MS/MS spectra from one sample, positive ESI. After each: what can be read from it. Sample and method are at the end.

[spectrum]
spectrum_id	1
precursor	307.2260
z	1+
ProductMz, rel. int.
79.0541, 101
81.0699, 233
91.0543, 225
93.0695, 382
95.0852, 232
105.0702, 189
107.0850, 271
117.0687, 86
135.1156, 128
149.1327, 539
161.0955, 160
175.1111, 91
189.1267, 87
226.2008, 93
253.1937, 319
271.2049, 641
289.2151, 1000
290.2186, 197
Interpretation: Ion formula C19H31O3+; adduct and structure open. (p = 1.00). tR 8.0 min.
Candidates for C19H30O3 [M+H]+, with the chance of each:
3,17-Dihydroxyandrostan-11-one #, CC12CC(=O)C3C(CCC4CC(O)CCC43C)C1CCC2O 0.16
Oxandrolone, CC12COC(=O)CC1CCC1C2CCC2(C)C1CCC2(C)O 0.08
16-alpha-hydroxyandrosterone, CC12CCC3C(CCC4CC(O)CCC43C)C1CC(O)C2=O 0.06
CC12CC(=O)C3C(CCC4CC(O)CCC43C)C1CC(O)C2 0.05
other 0.65
Peaks:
79.0541 = C6H7+
81.0699 = C6H9+
91.0543 = C7H7+
93.0695 = C7H9+
95.0852 = C7H11+
105.0702 = C8H9+
107.0850 = C8H11+
117.0687 = C9H9+
135.1156 = C10H15+
149.1327 = C11H17+
161.0955 = C11H13O+
175.1111 = C12H15O+
189.1267 = C13H17O+
253.1937 = C19H25+
271.2049 = C19H27O+
289.2151 = C19H29O2+

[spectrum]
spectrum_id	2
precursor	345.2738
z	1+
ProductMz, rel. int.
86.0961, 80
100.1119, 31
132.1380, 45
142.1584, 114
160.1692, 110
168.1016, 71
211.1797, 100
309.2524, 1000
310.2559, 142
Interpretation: Ion formula probably C18H37N2O4+. (p = 0.66). tR 8.0 min.
Peaks:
86.0961 = C5H12N+
132.1380 = C7H18NO+
142.1584 = C9H20N+
160.1692 = C9H22NO+
168.1016 = C9H14NO2+
211.1797 = C12H23N2O+
309.2524 = C18H33N2O2+

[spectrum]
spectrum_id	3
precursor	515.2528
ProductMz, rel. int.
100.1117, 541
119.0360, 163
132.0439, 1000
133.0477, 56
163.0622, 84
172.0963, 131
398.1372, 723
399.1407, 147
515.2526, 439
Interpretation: Unassigned. tR 8.2 min.

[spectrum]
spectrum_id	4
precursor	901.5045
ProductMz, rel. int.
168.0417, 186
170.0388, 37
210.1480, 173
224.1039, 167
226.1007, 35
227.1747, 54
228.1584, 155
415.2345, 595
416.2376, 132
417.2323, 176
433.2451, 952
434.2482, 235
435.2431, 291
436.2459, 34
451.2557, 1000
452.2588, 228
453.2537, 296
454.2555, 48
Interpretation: Not annotated. tR 8.1 min.

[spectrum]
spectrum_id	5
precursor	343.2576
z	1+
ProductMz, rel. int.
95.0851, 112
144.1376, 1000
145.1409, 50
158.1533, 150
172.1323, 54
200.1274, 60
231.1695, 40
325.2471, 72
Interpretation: Likely formula C18H34N2O4 ([M+H]+, ion C18H35N2O4+). (p = 0.99). tR 8.2 min.
Peaks:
95.0851 = C7H11+
144.1376 = C8H18NO+
158.1533 = C9H20NO+
172.1323 = C9H18NO2+
200.1274 = C10H18NO3+
325.2471 = C18H33N2O3+

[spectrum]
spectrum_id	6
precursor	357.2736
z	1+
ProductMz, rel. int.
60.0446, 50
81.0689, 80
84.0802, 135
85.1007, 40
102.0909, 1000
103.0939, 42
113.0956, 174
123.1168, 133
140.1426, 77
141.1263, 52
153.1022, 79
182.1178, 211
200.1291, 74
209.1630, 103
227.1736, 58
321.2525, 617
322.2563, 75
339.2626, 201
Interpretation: Likely formula C19H36N2O4 ([M+H]+, ion C19H37N2O4+). (p = 0.94). tR 8.1 min.
Peaks:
60.0446 = C2H6NO+
81.0689 = C6H9+
84.0802 = C5H10N+
85.1007 = C6H13+
102.0909 = C5H12NO+
113.0956 = C7H13O+
123.1168 = C9H15+
140.1426 = C9H18N+
141.1263 = C9H17O+
153.1022 = C8H13N2O+
182.1178 = C10H16NO2+
209.1630 = C12H21N2O+
227.1736 = C12H23N2O2+
321.2525 = C19H33N2O2+
339.2626 = C19H35N2O3+

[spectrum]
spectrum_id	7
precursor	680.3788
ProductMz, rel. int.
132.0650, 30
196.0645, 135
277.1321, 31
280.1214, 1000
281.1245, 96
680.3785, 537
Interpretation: Not annotated. tR 8.2 min.

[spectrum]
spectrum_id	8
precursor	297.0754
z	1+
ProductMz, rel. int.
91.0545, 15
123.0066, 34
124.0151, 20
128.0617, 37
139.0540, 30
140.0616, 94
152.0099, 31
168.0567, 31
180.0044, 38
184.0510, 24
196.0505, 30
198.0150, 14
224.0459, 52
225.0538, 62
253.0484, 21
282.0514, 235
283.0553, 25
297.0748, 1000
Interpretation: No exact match. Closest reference: Negletein, COc1cc2oc(-c3ccccc3)cc(=O)c2c(O)c1O ([M+H]+ 285.0757), shifted by +12.0000 (+C). 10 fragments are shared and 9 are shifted. That gives C17H12O5 ([M+H]+). The scaffold is a hypothesis. tR 8.2 min.
Peaks:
128.0617 = C10H8+•
140.0616 = C11H8+•
152.0099 = C7H4O4+•
168.0567 = C12H8O+•
196.0505 = C13H8O2+•
224.0459 = C14H8O3+•
253.0484 = C15H9O4+
282.0514 = C16H10O5+•
297.0748 = C17H13O5+ precursor

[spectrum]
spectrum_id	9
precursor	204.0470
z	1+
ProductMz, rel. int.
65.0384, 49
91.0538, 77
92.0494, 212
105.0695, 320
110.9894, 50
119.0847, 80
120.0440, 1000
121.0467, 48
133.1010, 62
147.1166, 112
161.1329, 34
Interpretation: Ion formula C11H10NOS+; adduct and structure open. (p = 1.00). tR 8.1 min.
Peaks:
65.0384 = C5H5+
91.0538 = C7H7+
92.0494 = C6H6N+
105.0695 = C8H9+
110.9894 = C5H3OS+
120.0440 = C7H6NO+

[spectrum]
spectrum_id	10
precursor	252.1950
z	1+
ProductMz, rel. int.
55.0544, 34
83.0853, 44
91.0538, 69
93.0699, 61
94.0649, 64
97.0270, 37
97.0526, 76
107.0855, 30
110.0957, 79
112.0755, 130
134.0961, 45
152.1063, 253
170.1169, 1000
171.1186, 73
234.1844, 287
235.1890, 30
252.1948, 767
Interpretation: Ion formula C15H26NO2+; adduct and structure open. (p = 1.00). tR 8.1 min.
Peaks:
83.0853 = C6H11+
91.0538 = C7H7+
93.0699 = C7H9+
94.0649 = C6H8N+
110.0957 = C7H12N+
112.0755 = C6H10NO+
134.0961 = C9H12N+
152.1063 = C9H14NO+
170.1169 = C9H16NO2+
234.1844 = C15H24NO+
252.1948 = C15H26NO2+ precursor

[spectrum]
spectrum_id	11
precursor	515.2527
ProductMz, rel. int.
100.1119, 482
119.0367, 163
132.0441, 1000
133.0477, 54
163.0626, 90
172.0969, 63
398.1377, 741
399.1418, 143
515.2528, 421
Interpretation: No confident match or formula. tR 8.3 min.

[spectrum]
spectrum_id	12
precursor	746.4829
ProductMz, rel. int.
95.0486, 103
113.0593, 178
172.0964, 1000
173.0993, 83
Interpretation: Unknown. tR 8.1 min.

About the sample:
Organism: Streptomyces sp. BRA-346
MS platform: ESI-qQTOF Impact II
Sample metadata: medium: A1 medium; treatment: procaine; dose: 100 uM
Data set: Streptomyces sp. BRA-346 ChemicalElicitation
